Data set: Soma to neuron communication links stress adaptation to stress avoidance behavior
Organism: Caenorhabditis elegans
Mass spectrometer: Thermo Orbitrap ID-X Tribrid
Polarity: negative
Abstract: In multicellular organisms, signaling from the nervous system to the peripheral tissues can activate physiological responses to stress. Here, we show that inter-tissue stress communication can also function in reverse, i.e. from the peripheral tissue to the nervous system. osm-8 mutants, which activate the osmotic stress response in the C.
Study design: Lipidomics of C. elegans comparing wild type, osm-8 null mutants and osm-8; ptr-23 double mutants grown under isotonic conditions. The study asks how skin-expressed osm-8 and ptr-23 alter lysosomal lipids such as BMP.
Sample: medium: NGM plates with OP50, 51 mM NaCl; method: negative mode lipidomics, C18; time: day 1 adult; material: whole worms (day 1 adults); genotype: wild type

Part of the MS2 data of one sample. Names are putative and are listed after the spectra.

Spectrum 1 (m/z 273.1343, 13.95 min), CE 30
59.014(74) = C2H3O2-
87.009(83) = C3H3O3-
111.016(22)
213.077(82) = C10H13O5-
273.136(100) = C13H21O6- precursor
Spectrum 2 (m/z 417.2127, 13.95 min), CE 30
57.930(9)
59.014(100) = C2H3O2-
87.879(9)
97.066(11) = C6H9O-
113.061(13) = C6H9O2-
147.859(8)
239.079(9)
Spectrum 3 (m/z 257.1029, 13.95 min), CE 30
59.014(66) = C2H3O2-
81.078(30)
87.009(53) = C3H3O3-
119.903(34)
153.092(55) = C9H13O2-
257.103(100) = C12H17O6- precursor
Spectrum 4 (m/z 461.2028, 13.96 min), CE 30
57.035(15) = C3H5O-
59.014(100) = C2H3O2-
87.009(16) = C3H3O3-
97.066(27) = C6H9O-
99.045(18) = C5H7O2-
113.061(22) = C6H9O2-
133.138(16)
196.990(14)
206.132(16)
280.941(14)
Spectrum 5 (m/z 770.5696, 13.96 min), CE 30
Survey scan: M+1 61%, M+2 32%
267.233(100) = C17H31O2-
268.236(7)
281.249(6) = C18H33O2-
403.265(3)
522.320(4) = C25H49NO8P-
740.521(3)

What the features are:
1 (273.1343): The ion is C13H21O6-.
2 (417.2127): The ion is C20H33O9-.
3 (257.1029): The ion is C12H17O6-.
4 (461.2028): The ion is C21H33O11-.
5 (770.5696): Likely formula C43H82NO8P ([M-H]-, ion C43H81NO8P-). Class: Glycerophospholipids.
